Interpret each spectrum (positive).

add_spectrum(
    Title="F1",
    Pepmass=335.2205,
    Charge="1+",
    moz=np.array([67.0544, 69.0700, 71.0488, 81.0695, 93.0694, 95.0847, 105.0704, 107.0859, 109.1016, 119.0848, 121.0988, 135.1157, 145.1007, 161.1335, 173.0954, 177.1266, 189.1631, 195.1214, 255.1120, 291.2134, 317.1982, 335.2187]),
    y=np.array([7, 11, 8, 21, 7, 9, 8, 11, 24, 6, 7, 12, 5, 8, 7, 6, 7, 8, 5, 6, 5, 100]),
    annotation=["C5H7+", "C5H9+", "C4H7O+", "C6H9+", "C7H9+", "C7H11+", "C8H9+", "C8H11+", "C8H13+", "C9H11+", "", "C10H15+", "C11H13+", "", "C12H13O+", "C12H17O+", "C14H21+", "", "", "", "", "precursor"]
)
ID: Composition C18H32NaO4+; not identified further. This ion alone may not settle the call. Confidence 0.94.

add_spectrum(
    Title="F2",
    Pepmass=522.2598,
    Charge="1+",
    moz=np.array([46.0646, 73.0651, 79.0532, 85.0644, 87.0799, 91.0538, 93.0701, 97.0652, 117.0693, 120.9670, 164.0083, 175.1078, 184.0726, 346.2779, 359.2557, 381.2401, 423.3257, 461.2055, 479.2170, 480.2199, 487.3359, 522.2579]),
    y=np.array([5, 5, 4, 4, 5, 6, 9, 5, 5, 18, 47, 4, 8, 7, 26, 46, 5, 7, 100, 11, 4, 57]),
    annotation=["C2H8N+", "C4H9O+", "", "", "C5H11O+", "C7H7+", "C7H9+", "C6H9O+", "C9H9+", "", "C2H8NNaO4P+", "", "", "", "C21H36NaO3+", "", "", "C23H35NaO6P+ loss of C2H7NO", "C23H37NaO7P+ loss of C2H5N", "", "", "precursor"]
)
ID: Composition C25H42NNaO7P+; not identified further. Likely class: Glycerophospholipids. Confidence 0.98.

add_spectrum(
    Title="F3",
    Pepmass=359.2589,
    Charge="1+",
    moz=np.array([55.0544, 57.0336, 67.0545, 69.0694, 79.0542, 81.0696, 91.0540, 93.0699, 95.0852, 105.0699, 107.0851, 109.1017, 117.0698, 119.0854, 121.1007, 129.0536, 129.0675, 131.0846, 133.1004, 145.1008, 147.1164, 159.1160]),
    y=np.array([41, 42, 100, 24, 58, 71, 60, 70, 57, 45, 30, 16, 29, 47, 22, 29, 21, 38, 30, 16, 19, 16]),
    annotation=["C4H7+", "C3H5O+", "C5H7+", "C5H9+", "C6H7+", "C6H9+", "C7H7+", "C7H9+", "C7H11+", "C8H9+", "C8H11+", "C8H13+", "C9H9+", "C9H11+", "C9H13+", "C6H9O3+", "", "C10H11+", "C10H13+", "C11H13+", "C11H15+", "C12H15+"]
)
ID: Composition C23H35O3+; not identified further. Confidence 1.00.

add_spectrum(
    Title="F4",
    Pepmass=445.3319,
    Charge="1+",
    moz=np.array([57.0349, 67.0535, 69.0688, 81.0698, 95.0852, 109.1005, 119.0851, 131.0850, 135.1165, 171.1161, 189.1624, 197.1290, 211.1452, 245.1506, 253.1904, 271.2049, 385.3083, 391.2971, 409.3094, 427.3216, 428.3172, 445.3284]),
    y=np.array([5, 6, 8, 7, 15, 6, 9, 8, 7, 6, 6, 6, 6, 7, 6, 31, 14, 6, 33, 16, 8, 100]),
    annotation=["", "C5H7+", "C5H9+", "C6H9+", "C7H11+", "C8H13+", "C9H11+", "C10H11+", "C10H15+", "C13H15+", "", "", "", "", "", "C19H27O+", "C26H41O2+ loss of C2H4O2", "", "C28H41O2+ loss of 2 H2O", "C28H43O3+ loss of H2O", "", "precursor"]
)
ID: Composition C28H45O4+; not identified further. Confidence 0.98.

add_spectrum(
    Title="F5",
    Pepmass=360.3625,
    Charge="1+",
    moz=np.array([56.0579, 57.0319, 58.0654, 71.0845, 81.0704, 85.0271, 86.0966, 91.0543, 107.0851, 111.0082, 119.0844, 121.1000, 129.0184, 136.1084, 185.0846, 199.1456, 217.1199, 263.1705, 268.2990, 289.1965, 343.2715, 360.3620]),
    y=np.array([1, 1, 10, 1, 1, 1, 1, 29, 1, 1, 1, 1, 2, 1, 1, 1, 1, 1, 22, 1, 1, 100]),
    annotation=["", "", "C3H8N+", "C5H11+", "", "", "", "C7H7+", "", "", "", "", "", "", "", "", "", "", "C18H38N+ loss of C7H8", "", "", "precursor"]
)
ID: [M]+ of C25H46N: Cetalkonium, CCCCCCCCCCCCCCCC[N+](C)(C)Cc1ccccc1, or an isomer much like it. Likely class: Benzene and substituted derivatives. Confidence 0.95.
Ranked candidates for C25H46N [M]+: Cetalkonium, CCCCCCCCCCCCCCCC[N+](C)(C)Cc1ccccc1 (95%); none of these (5%)

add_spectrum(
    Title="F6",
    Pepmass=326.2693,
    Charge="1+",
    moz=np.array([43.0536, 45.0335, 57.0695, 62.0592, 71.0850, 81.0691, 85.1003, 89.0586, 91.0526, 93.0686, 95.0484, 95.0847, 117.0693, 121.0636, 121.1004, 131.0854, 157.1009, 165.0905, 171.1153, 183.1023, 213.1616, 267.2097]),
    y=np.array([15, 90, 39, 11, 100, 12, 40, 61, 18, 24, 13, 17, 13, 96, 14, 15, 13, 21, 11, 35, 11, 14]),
    annotation=["C3H7+", "C2H5O+", "C4H9+", "", "C5H11+", "C6H9+", "C6H13+", "", "", "", "C6H7O+", "C7H11+", "C9H9+", "", "C9H13+", "C10H11+", "C12H13+", "C10H13O2+", "", "", "", ""]
)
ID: Likely formula C19H32O3 ([M+NH4]+, ion C19H36NO3+). Confidence 0.91.

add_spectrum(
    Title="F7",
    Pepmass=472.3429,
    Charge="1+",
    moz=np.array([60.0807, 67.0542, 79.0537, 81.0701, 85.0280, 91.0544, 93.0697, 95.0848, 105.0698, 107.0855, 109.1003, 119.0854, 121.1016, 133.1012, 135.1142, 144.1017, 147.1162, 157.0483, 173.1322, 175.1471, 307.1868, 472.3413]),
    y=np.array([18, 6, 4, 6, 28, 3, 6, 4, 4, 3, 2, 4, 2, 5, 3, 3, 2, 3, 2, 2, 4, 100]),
    annotation=["C3H10N+", "C5H7+", "C6H7+", "C6H9+", "C4H5O2+", "C7H7+", "C7H9+", "C7H11+", "C8H9+", "C8H11+", "C8H13+", "C9H11+", "C9H13+", "C10H13+", "", "C7H14NO2+", "C11H15+", "", "C13H17+", "C13H19+", "", "precursor"]
)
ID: Composition C29H46NO4+; not identified further. Likely class: Fatty Acyls. Confidence 1.00.

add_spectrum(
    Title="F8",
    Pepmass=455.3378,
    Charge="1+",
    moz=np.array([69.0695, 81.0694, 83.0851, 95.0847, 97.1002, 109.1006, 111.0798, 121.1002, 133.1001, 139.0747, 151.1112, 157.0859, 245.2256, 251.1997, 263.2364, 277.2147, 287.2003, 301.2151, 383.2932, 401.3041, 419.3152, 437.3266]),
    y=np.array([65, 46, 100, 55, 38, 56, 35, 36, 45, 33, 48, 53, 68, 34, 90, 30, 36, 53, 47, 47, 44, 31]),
    annotation=["C5H9+", "C6H9+", "C6H11+", "C7H11+", "C7H13+", "C8H13+", "C7H11O+", "C9H13+", "C10H13+", "C8H11O2+", "C10H15O+", "C8H13O3+", "C18H29+", "C16H27O2+", "C18H31O+", "C18H29O2+", "", "", "C26H39O2+ loss of H8O4", "C26H41O3+ loss of 3 H2O", "C26H43O4+ loss of 2 H2O", "C26H45O5+ loss of H2O"]
)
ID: Formula only (level 4): C26H46O6, [M+H]+.

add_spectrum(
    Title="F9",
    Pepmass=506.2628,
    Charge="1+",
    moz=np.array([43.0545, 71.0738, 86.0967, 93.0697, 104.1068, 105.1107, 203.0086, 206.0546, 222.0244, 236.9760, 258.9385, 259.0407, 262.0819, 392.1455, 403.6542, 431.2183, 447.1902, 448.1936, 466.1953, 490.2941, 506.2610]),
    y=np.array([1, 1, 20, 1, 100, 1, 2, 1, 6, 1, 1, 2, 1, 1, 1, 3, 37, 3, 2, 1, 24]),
    annotation=["", "", "C5H12N+", "", "C5H14NO+", "", "", "", "", "", "", "", "", "", "", "", "C19H37KO7P+ loss of C3H9N", "", "", "", "precursor"]
)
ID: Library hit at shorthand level: LPC 14:0 | C22H46NO7P | [M+K]+. The spectrum gives chain length, not branching or attachment site. Class: lysophosphatidylcholine. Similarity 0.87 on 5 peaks.

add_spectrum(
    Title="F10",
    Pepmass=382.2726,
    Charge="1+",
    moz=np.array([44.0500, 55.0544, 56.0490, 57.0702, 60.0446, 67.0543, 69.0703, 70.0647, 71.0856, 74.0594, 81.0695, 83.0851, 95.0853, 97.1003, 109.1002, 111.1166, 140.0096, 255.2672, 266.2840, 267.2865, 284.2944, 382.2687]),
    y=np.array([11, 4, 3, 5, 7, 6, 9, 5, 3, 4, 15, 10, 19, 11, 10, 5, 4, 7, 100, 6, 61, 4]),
    annotation=["", "", "", "", "C2H6NO+", "", "", "", "", "", "C6H9+", "", "C7H11+", "", "", "C8H15+", "", "C17H35O+", "", "", "C18H38NO+ loss of H3PO4", "precursor"]
)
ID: C18H40NO5P, [M+H]+: SPBP 18:0;O2 or an isomer (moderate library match). Class: sphingoid base phosphate. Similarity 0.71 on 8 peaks.

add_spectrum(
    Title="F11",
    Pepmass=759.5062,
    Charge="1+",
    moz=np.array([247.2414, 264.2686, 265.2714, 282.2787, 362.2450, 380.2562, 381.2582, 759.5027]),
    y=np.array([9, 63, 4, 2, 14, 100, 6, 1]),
    annotation=["C18H31+", "C18H34N+", "", "", "C18H37NO4P+", "C18H39NO5P+", "", "precursor"]
)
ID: Composition C36H77N2O10P2+; not identified further. Likely class: Organic phosphoric acids and derivatives. Confidence 0.98.

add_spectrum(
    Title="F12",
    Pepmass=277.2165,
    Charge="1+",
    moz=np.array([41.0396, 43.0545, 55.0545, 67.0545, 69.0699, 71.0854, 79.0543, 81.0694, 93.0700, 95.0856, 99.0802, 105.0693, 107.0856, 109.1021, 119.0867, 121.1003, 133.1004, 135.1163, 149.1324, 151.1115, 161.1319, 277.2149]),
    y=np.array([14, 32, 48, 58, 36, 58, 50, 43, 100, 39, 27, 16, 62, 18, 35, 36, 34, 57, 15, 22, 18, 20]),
    annotation=["", "", "C4H7+", "C5H7+", "C5H9+", "C5H11+", "C6H7+", "C6H9+", "C7H9+", "C7H11+", "C6H11O+", "C8H9+", "C8H11+", "", "", "C9H13+", "C10H13+", "C10H15+", "C11H17+", "C10H15O+", "C12H17+", "precursor"]
)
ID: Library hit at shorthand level: FA 18:3;O | C18H30O3 | [M+H-H2O]+. (fatty acid).

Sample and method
Sample origin: Homo sapiens
Mass spectrometer: 6545 Q-TOF LC/MS
Dose: 50 uL injection
Dataset: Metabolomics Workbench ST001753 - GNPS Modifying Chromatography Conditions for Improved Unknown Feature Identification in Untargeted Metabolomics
